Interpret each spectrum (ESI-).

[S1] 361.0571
strong (>30%): 69.0346 [C4H5O-] 97.0296 [C5H5O2-] 109.0295 [C6H5O2-] 137.0245 [C7H5O3-] 141.0198 [C6H5O4-] 155.0352 [C7H7O4-] 161.0245 [C9H5O3-] 175.0403 [C10H7O3-] 361.0561 [C17H13O9- (precursor)]
medium (5-30%): 59.0139 [C2H3O2-] 81.0345 [C5H5O-] 83.0504 [C5H7O-] 85.0295 [C4H5O2-] 111.0088 [C5H3O3-] 113.0247 [C5H5O3-] 121.0296 [C7H5O2-] 123.0089 125.0245 [C6H5O3-] 135.0453 [C8H7O2-] 153.0193 [C7H5O4-] 154.9989 181.0141 [C8H5O5-]
What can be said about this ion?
Ion C17H13O9-, likely [M-H]- of C17H14O9; structure open. (p = 0.96). Collision energy 27.5.

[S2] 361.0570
strong (>30%): 346.0331 [C16H10O9-•] 361.0566 [C17H13O9- (precursor)]
medium (5-30%): 59.0138 [C2H3O2-] 65.0033 [C4HO-] 110.0011 111.0090 [C5H3O3-] 139.0039 157.0658 [C11H9O-] 165.9910 173.0244 201.0199 215.0357 [C12H7O4-] 229.0142 242.0224 243.0305 [C13H7O5-] 270.0174 273.0049 279.0509 [C13H11O7- loss of C4H2O2] 287.0201 302.0438 347.0375
weak (<5%): 140.0115
Which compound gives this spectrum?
The ion is C17H13O9-. (p = 1.00). Collision energy 27.5.

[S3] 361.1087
strong (>30%): 67.0190 [C4H3O-] 68.9983 [C3HO2-] 145.0660 [C10H9O-] 173.0610 [C11H9O2-] 215.0714 [C13H11O3-] 289.1236 [C20H17O2- loss of C2O3] 291.1030 [C19H15O3- loss of C3H2O2] 361.1105 [C22H17O5- (precursor)]
medium (5-30%): 109.0294 [C6H5O2-] 117.0713 [C9H9-] 141.0712 [C11H9-] 143.0503 [C10H7O-] 171.0455 [C11H7O2-] 172.0527 [C11H8O2-•] 187.0764 [C12H11O2-] 200.0476 [C12H8O3-•] 247.1116 255.0666 [C15H11O4-] 263.1074 [C18H15O2- loss of C4H2O3] 292.1062 315.1035 [C21H15O3- loss of CH2O2] 317.1181 [C21H17O3- loss of CO2]
Identity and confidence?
The ion is C22H17O5-. (p = 1.00). Collision energy 27.5.

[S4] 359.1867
strong (>30%): 359.1866 [C21H27O5- (precursor)]
medium (5-30%): 327.1598 [C20H23O4- loss of CH4O]
weak (<5%): 52.0119 133.0296 [C8H5O2-] 135.0451 [C8H7O2-] 161.0247 [C9H5O3-] 191.0230 203.0354 [C11H7O4-] 257.1187 [C16H17O3-] 262.0856 283.0975 285.1138 [C17H17O4- loss of C4H10O] 297.1132 [C18H17O4- loss of C3H10O] 300.1371 [C18H20O4-•] 311.1284 [C19H19O4- loss of C2H8O] 312.1369 [C19H20O4-•] 328.1629 329.1386 343.1559 [C20H23O5- loss of CH4]
What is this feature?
Ion C21H27O5-, likely [M-H]- of C21H28O5; structure open. Class: Prenol lipids. (p = 0.99). Collision energy 27.5.
Structure candidates for C21H28O5 [M-H]-, most likely first: COc1c(O)c2c(c(O)c1CC(C)O)C(=O)CC1C(C)=C(C)CCC21C 0.41 | COC(C)CC1=C(O)C2=CC(=O)C3C(C)(C)CCCC3(C)C2=C(O)C1=O (in silico) 0.04 | none of these 0.55

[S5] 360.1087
strong (>30%): 82.0299 [C4H4NO-] 99.0453 [C5H7O2-] 123.0454 [C7H7O2-] 126.0198 [C5H4NO3-] 182.0823 [C9H12NO3-] 192.0668 [C10H10NO3-]
medium (5-30%): 57.0345 [C3H5O-] 59.0138 [C2H3O2-] 81.0346 [C5H5O-] 83.0139 [C4H3O2-] 98.0248 [C4H4NO2-] 108.0457 [C6H6NO-] 124.0406 [C6H6NO2-] 140.0718 [C7H10NO2-] 145.0658 [C10H9O-] 150.0560 [C8H8NO2-] 152.0354 [C7H6NO3-] 165.0554 [C9H9O3-] 166.0511 [C8H8NO3-] 176.0349 [C9H6NO3-] 194.0459 [C9H8NO4-] 272.0927 [C15H14NO4- loss of C3H4O3]
What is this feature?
Ion C18H18NO7-, likely [M-H]- of C18H19NO7; structure open. (p = 0.94). Collision energy 27.5.

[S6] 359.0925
strong (>30%): 171.0453 [C11H7O2-] 359.0928 [C22H15O5- (precursor)]
medium (5-30%): 68.9982 [C3HO2-] 101.0397 [C8H5-] 117.0347 [C8H5O-] 131.0504 [C9H7O-] 133.0297 [C8H5O2-] 159.0453 [C10H7O2-] 183.0452 [C12H7O2-] 187.0401 [C11H7O3-] 227.0350 [C13H7O4-] 240.0434 331.0980 [C21H15O4- loss of CO]
weak (<5%): 65.0032 [C4HO-] 119.0502 [C8H7O-] 147.0451 [C9H7O2-] 155.0505 [C11H7O-] 172.0486 211.0405 [C13H7O3-] 285.0931 [C20H13O2- loss of C2H2O3] 287.1090 [C20H15O2- loss of C2O3] 332.1003
Best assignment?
Ion C22H15O5-, likely [M-H]- of C22H16O5; structure open. (p = 0.81). Collision energy 27.5.
Structure candidates for C22H16O5 [M-H]-, most likely first: O=C(C=Cc1ccc(O)cc1)CC(=O)C=Cc1coc2ccccc2c1=O 0.18 | O=C(C=Cc1ccc(O)cc1)CC(=O)C=Cc1ccc2oc(=O)ccc2c1 0.15 | O=C(C=Cc1ccc(O)cc1)CC(=O)C=Cc1cc2ccccc2oc1=O 0.13 | none of these 0.54

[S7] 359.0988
strong (>30%): 59.0139 [C2H3O2-] 197.0456 [C9H9O5-] 239.0564 [C11H11O6-]
medium (5-30%): 71.0139 [C3H3O2-] 89.0246 [C3H5O3-] 111.0087 [C5H3O3-] 121.0297 [C7H5O2-] 123.0090 125.0246 [C6H5O3-] 137.0245 [C7H5O3-] 138.0324 139.0403 [C7H7O3-] 153.0198 [C7H5O4-] 153.0558 [C8H9O3-] 161.0246 [C9H5O3-] 181.0145 [C8H5O5-] 182.0226 [C8H6O5-•] 196.0383 [C9H8O5-•] 211.0610 [C10H11O5-] 224.0329 [C10H8O6-•] 269.0676 [C12H13O7- loss of C3H6O3] 299.0777 [C13H15O8- loss of C2H4O2]
What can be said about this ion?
The ion is C15H19O10-. (p = 0.99). Collision energy 27.5.

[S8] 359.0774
strong (>30%): 79.0190 [C5H3O-] 151.0039 178.9987 283.0615 [C16H11O5- loss of C2H4O3]
medium (5-30%): 55.0188 [C3H3O-] 107.0141 111.0089 [C5H3O3-] 135.0089 211.0772 [C14H11O2-] 213.0558 [C13H9O3-] 227.0715 [C14H11O3-] 239.0715 [C15H11O3-] 255.0665 [C15H11O4-] 284.0648 327.0515 [C17H11O7- loss of CH4O]
weak (<5%): 136.0165 183.0816 192.0068 197.0607 [C13H9O2-] 241.0507 328.0522
Annotation?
Ion C18H15O8-, likely [M-H]- of C18H16O8; structure open. (p = 0.99). Collision energy 27.5.

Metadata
Organism listed for the study: Scutellaria barbata
MS platform: Q Exactive
Title: Reference metabolome of Scutellaria barbata, several tissues, redundant spectra removed
